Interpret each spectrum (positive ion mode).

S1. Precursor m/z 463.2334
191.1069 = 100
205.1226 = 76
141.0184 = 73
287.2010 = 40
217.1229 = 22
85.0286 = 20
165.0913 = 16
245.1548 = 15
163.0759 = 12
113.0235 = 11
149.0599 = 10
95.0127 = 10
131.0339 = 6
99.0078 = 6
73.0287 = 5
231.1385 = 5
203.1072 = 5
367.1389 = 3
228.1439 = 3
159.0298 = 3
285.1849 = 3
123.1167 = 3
Ion formula C25H35O8+; adduct and structure open. Confidence 0.98. Retention 4.3 min.
Annotated peaks: 73.0287 = C3H5O2+; 85.0286 = C4H5O2+; 95.0127 = C5H3O2+; 99.0078 = C4H3O3+; 113.0235 = C5H5O3+; 131.0339 = C5H7O4+; 141.0184 = C6H5O4+; 149.0599 = C9H9O2+; 163.0759 = C10H11O2+; 165.0913 = C10H13O2+; 191.1069 = C12H15O2+; 203.1072 = C13H15O2+; 205.1226 = C13H17O2+; 217.1229 = C14H17O2+; 231.1385 = C15H19O2+; 245.1548 = C16H21O2+; 287.2010 = C19H27O2+ (C6H8O6 lost)

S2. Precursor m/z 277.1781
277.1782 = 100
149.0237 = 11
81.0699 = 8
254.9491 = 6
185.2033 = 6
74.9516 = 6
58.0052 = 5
Not annotated. Retention 4.3 min.

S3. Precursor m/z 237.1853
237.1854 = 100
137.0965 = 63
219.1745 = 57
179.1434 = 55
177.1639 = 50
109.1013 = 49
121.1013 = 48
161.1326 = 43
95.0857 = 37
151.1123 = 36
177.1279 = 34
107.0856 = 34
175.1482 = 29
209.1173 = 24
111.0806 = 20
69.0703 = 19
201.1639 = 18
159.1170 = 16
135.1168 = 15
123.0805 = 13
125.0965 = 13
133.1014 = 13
Ion formula C15H25O2+; adduct and structure open. Confidence 1.00. Retention 4.3 min.
Annotated peaks: 69.0703 = C5H9+ (C10H16O2 lost); 95.0857 = C7H11+ (C8H14O2 lost); 107.0856 = C8H11+ (C7H14O2 lost); 109.1013 = C8H13+ (C7H12O2 lost); 111.0806 = C7H11O+ (C8H14O lost); 121.1013 = C9H13+ (C6H12O2 lost); 123.0805 = C8H11O+ (C7H14O lost); 125.0965 = C8H13O+ (C7H12O lost); 133.1014 = C10H13+ (C5H12O2 lost); 135.1168 = C10H15+ (C5H10O2 lost); 137.0965 = C9H13O+ (C6H12O lost); 151.1123 = C10H15O+ (C5H10O lost); 159.1170 = C12H15+ (C3H10O2 lost); 161.1326 = C12H17+ (C3H8O2 lost); 175.1482 = C13H19+ (C2H6O2 lost); 177.1279 = C12H17O+ (C3H8O lost); 177.1639 = C13H21+ (C2H4O2 lost); 179.1434 = C12H19O+ (C3H6O lost); 201.1639 = C15H21+ (2 H2O lost); 219.1745 = C15H23O+ (H2O lost); 237.1854 = C15H25O2+ (precursor)

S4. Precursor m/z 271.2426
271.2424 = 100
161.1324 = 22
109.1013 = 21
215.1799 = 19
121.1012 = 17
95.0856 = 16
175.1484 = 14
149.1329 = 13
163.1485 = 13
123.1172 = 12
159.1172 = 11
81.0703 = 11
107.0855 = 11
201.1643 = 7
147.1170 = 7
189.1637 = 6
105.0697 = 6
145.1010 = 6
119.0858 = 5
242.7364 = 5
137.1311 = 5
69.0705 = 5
Ion formula C20H31+; adduct and structure open. Confidence 1.00. Retention 4.3 min.
Annotated peaks: 69.0705 = C5H9+; 81.0703 = C6H9+ (C14H22 lost); 95.0856 = C7H11+ (C13H20 lost); 105.0697 = C8H9+ (C12H22 lost); 107.0855 = C8H11+ (C12H20 lost); 109.1013 = C8H13+ (C12H18 lost); 119.0858 = C9H11+ (C11H20 lost); 121.1012 = C9H13+ (C11H18 lost); 123.1172 = C9H15+ (C11H16 lost); 145.1010 = C11H13+ (C9H18 lost); 147.1170 = C11H15+ (C9H16 lost); 149.1329 = C11H17+ (C9H14 lost); 159.1172 = C12H15+ (C8H16 lost); 161.1324 = C12H17+ (C8H14 lost); 163.1485 = C12H19+ (C8H12 lost); 175.1484 = C13H19+ (C7H12 lost); 189.1637 = C14H21+ (C6H10 lost); 201.1643 = C15H21+ (C5H10 lost); 215.1799 = C16H23+ (C4H8 lost); 271.2424 = C20H31+ (precursor)
Ranked candidates: mestanolone m, CC12CCC(O)CC1CCC1C2CCC2(C)C1CCC2(C)O as [M+H-2H2O]+, p=0.06; Sandaracopimarinol, C=CC1(C)C=C2CCC3C(C)(CO)CCCC3(C)C2CC1 as [M+H-H2O]+, p=0.05; none of these, p=0.89

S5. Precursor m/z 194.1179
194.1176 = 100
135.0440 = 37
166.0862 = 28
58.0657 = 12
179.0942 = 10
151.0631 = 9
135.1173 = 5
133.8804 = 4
Ion formula C11H16NO2+; adduct and structure open. Confidence 1.00. Retention 4.4 min.
Annotated peaks: 58.0657 = C3H8N+ (C8H8O2 lost); 135.0440 = C8H7O2+ (C3H9N lost); 135.1173 = C10H15+ (CHNO2 lost); 151.0631 = C8H9NO2+•; 166.0862 = C9H12NO2+ (C2H4 lost); 179.0942 = C10H13NO2+•; 194.1176 = C11H16NO2+ (precursor)
Ranked candidates: Ethyl 4-(dimethylamino)benzoate, CCOC(=O)c1ccc(N(C)C)cc1 as [M+H]+, p=0.23; 2-ethoxy-4-[1-hydroxy-2-(methylamino)ethyl]phenol, CCOc1cc(C(O)CNC)ccc1O as [M+H-H2O]+, p=0.07; none of these, p=0.70

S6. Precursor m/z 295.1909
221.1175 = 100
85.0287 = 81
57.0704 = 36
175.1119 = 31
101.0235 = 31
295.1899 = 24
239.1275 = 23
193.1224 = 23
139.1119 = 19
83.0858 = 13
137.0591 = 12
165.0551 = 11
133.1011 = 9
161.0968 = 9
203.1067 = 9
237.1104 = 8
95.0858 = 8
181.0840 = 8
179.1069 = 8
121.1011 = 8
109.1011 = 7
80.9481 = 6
C17H27O4+; most likely C17H26O4 as [M+H]+. No structure assigned. Confidence 0.87. Retention 4.5 min.
Annotated peaks: 57.0704 = C4H9+; 83.0858 = C6H11+; 85.0287 = C4H5O2+; 95.0858 = C7H11+; 101.0235 = C4H5O3+ (C13H22O lost); 109.1011 = C8H13+ (C9H14O4 lost); 121.1011 = C9H13+ (C8H14O4 lost); 133.1011 = C10H13+ (C7H14O4 lost); 137.0591 = C8H9O2+ (C9H18O2 lost); 139.1119 = C9H15O+ (C8H12O3 lost); 161.0968 = C11H13O+ (C6H14O3 lost); 165.0551 = C9H9O3+ (C8H18O lost); 175.1119 = C12H15O+ (C5H12O3 lost); 179.1069 = C11H15O2+ (C6H12O2 lost); 193.1224 = C12H17O2+ (C5H10O2 lost); 221.1175 = C13H17O3+ (C4H10O lost); 239.1275 = C13H19O4+ (C4H8 lost); 295.1899 = C17H27O4+ (precursor)

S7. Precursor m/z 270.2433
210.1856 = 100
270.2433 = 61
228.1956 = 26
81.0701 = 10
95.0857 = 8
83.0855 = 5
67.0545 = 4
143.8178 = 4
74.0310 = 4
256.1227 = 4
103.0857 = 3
Ion formula C16H32NO2+; adduct and structure open. Confidence 1.00. Retention 4.5 min.
Annotated peaks: 67.0545 = C5H7+; 81.0701 = C6H9+ (C10H23NO2 lost); 83.0855 = C6H11+ (C10H21NO2 lost); 95.0857 = C7H11+ (C9H21NO2 lost); 210.1856 = C13H24NO+ (C3H8O lost); 228.1956 = C13H26NO2+ (C3H6 lost); 270.2433 = C16H32NO2+ (precursor)

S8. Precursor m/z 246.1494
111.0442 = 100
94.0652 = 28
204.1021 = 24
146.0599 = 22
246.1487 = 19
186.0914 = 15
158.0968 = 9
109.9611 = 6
C15H20NO2+; most likely C15H19NO2 as [M+H]+. No structure assigned. Confidence 0.82. Retention 4.5 min.
Annotated peaks: 94.0652 = C6H8N+ (C9H12O2 lost); 111.0442 = C6H7O2+ (C9H13N lost); 146.0599 = C9H8NO+ (C6H12O lost); 158.0968 = C11H12N+ (C4H8O2 lost); 186.0914 = C12H12NO+ (C3H8O lost); 204.1021 = C12H14NO2+ (C3H6 lost); 246.1487 = C15H20NO2+ (precursor)

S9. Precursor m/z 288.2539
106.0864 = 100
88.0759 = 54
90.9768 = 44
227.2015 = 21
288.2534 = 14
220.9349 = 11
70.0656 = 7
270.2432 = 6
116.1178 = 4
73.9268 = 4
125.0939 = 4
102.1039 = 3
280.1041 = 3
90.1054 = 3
Lauryl diethanolamide, CCCCCCCCCCCC(=O)N(CCO)CCO or a close isomer (C16H33NO3, [M+H]+). Likely class: Fatty Acyls. Confidence 0.95. Retention 4.6 min.
Annotated peaks: 70.0656 = C4H8N+; 88.0759 = C4H10NO+; 106.0864 = C4H12NO2+ (C12H22O lost); 227.2015 = C14H27O2+ (C2H7NO lost); 270.2432 = C16H32NO2+ (H2O lost); 288.2534 = C16H34NO3+ (precursor)
Ranked candidates for C16H33NO3 [M+H]+: Lauryl diethanolamide, CCCCCCCCCCCC(=O)N(CCO)CCO, p=0.95; none of these, p=0.05

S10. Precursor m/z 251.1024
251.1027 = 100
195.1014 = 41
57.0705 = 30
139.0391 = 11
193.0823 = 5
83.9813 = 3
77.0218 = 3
Not annotated. Retention 4.6 min.

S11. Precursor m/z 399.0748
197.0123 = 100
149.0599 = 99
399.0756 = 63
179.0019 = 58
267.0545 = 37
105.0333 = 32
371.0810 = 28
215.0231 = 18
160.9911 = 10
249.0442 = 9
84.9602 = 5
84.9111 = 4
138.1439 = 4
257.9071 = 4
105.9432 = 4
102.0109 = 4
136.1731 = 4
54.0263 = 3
Not annotated. Retention 4.8 min.

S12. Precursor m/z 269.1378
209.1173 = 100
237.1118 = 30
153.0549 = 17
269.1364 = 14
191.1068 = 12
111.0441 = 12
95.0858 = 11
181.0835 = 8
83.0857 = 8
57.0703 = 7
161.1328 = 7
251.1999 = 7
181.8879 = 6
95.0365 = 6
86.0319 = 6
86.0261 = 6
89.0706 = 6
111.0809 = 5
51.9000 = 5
C14H21O5+; most likely C14H20O5 as [M+H]+. No structure assigned. Confidence 0.94. Retention 4.9 min.
Annotated peaks: 57.0703 = C4H9+; 83.0857 = C6H11+ (C8H10O5 lost); 95.0858 = C7H11+ (C7H10O5 lost); 111.0441 = C6H7O2+ (C8H14O3 lost); 111.0809 = C7H11O+ (C7H10O4 lost); 153.0549 = C8H9O3+ (C6H12O2 lost); 161.1328 = C12H17+ (C2H4O5 lost); 191.1068 = C12H15O2+ (C2H6O3 lost); 209.1173 = C12H17O3+ (C2H4O2 lost); 237.1118 = C13H17O4+ (CH4O lost); 269.1364 = C14H21O5+ (precursor)
Ranked candidates for C14H20O5 [M+H]+: methyl 5-(4,4-dimethyl-2,6-dioxocyclohexyl)-5-oxopentanoate, COC(=O)CCCC(=O)C1C(=O)CC(C)(C)CC1=O, p=0.17; COC(=O)CC1CCOC(=O)C12CC(C)(C)CC2=O, p=0.12; COC(=O)CCC(O)=C1C(=O)CC(C)(C)C(C)C1=O (in silico), p=0.04; none of these, p=0.67

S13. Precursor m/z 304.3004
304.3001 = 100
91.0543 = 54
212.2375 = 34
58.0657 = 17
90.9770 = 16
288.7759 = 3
Benzododecinium, CCCCCCCCCCCC[N+](C)(C)Cc1ccccc1 or a close isomer (C21H38N, [M]+). Confidence 0.95. Retention 5.0 min.
Annotated peaks: 58.0657 = C3H8N+; 91.0543 = C7H7+; 212.2375 = C14H30N+ (C7H8 lost); 304.3001 = C21H38N+ (precursor)
Ranked candidates for C21H38N [M]+: Benzododecinium, CCCCCCCCCCCC[N+](C)(C)Cc1ccccc1, p=0.95; none of these, p=0.05

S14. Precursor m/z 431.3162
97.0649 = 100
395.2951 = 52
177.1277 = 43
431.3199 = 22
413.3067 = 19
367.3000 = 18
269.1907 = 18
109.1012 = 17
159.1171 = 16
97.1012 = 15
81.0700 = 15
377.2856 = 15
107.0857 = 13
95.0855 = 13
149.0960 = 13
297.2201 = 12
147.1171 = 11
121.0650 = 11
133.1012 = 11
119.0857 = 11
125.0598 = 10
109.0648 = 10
C27H42O4, seen as [M+H]+; assigned to CC(CCCC(C)C1CCC2C3C(O)CC4=CC(=O)CCC4(C)C3CCC12C)C(=O)O. Likely class: Steroids and steroid derivatives. Confidence 0.94. Retention 5.1 min.
Annotated peaks: 81.0700 = C6H9+; 95.0855 = C7H11+; 97.0649 = C6H9O+; 97.1012 = C7H13+; 107.0857 = C8H11+; 109.0648 = C7H9O+; 109.1012 = C8H13+; 119.0857 = C9H11+; 121.0650 = C8H9O+; 125.0598 = C7H9O2+; 133.1012 = C10H13+; 147.1171 = C11H15+; 149.0960 = C10H13O+; 159.1171 = C12H15+; 177.1277 = C12H17O+; 269.1907 = C19H25O+ (C8H18O3 lost); 367.3000 = C26H39O+ (CH2O2 + H2O lost); 377.2856 = C27H37O+ (3 H2O lost); 395.2951 = C27H39O2+ (2 H2O lost); 413.3067 = C27H41O3+ (H2O lost); 431.3199 = C27H43O4+ (precursor)
Ranked candidates for C27H42O4 [M+H]+: CC(CCCC(C)C1CCC2C3C(O)CC4=CC(=O)CCC4(C)C3CCC12C)C(=O)O, p=0.94; none of these, p=0.06

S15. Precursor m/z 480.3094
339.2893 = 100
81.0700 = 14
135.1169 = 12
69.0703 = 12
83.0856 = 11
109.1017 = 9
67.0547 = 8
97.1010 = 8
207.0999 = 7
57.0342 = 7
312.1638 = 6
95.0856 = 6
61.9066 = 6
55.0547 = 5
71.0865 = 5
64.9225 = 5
Lipid: LPE 18:1 (C23H46NO7P, [M+H]+). Retention 5.1 min.
Annotated peaks: 55.0547 = C4H7+; 57.0342 = C3H5O+; 67.0547 = C5H7+; 69.0703 = C5H9+; 71.0865 = C5H11+; 81.0700 = C6H9+; 83.0856 = C6H11+; 95.0856 = C7H11+; 97.1010 = C7H13+; 109.1017 = C8H13+; 135.1169 = C10H15+; 339.2893 = C21H39O3+ (C2H8NO4P lost)

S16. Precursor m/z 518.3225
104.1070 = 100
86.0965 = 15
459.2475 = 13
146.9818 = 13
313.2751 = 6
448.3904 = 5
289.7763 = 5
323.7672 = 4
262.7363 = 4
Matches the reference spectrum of LPC 16:0: C24H50NO7P, ion [M+Na]+. Retention 5.1 min.
Annotated peaks: 86.0965 = C5H12N+; 104.1070 = C5H14NO+; 146.9818 = C2H5NaO4P+; 313.2751 = C19H37O3+

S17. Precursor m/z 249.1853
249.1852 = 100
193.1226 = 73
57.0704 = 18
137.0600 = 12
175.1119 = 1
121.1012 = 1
Ion formula C16H25O2+; adduct and structure open. Confidence 1.00. Retention 5.2 min.
Annotated peaks: 57.0704 = C4H9+ (C12H16O2 lost); 137.0600 = C8H9O2+ (C8H16 lost); 193.1226 = C12H17O2+ (C4H8 lost); 249.1852 = C16H25O2+ (precursor)

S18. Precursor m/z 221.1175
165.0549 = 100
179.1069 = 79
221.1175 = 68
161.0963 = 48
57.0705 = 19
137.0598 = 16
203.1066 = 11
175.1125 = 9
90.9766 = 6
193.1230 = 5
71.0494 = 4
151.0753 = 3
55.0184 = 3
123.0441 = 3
Ion formula C13H17O3+; adduct and structure open. Confidence 1.00. Retention 5.2 min.
Annotated peaks: 57.0705 = C4H9+ (C9H8O3 lost); 137.0598 = C8H9O2+ (C5H8O lost); 161.0963 = C11H13O+ (C2H4O2 lost); 165.0549 = C9H9O3+ (C4H8 lost); 175.1125 = C12H15O+ (CH2O2 lost); 179.1069 = C11H15O2+ (C2H2O lost); 193.1230 = C12H17O2+ (CO lost); 203.1066 = C13H15O2+ (H2O lost); 221.1175 = C13H17O3+ (precursor)

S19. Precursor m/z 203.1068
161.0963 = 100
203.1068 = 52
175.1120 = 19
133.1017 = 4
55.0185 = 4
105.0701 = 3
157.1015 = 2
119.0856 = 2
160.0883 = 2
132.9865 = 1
Ion formula C13H15O2+; adduct and structure open. Confidence 1.00. Retention 5.2 min.
Annotated peaks: 55.0185 = C3H3O+ (C10H12O lost); 133.1017 = C10H13+ (C3H2O2 lost); 161.0963 = C11H13O+ (C2H2O lost); 175.1120 = C12H15O+ (CO lost); 203.1068 = C13H15O2+ (precursor)

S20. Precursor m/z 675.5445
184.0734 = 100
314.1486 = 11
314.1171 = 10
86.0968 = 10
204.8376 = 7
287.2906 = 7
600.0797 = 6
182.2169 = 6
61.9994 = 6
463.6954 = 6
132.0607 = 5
Fragments are those of a sphingomyelin. Mass fits SM 32:1;O2, C37H75N2O6P, as [M+H]+. Sum composition; the individual chains are not resolved. Retention 5.2 min.
Annotated peaks: 86.0968 = C5H12N+; 184.0734 = C5H15NO4P+

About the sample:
Organism or sample type: Homo sapiens
Mass spectrometer: Q Exactive
This injection: clinical group: osteoarthritis; material: plasma
Dataset: 05122022 Osteoarthritis plasma
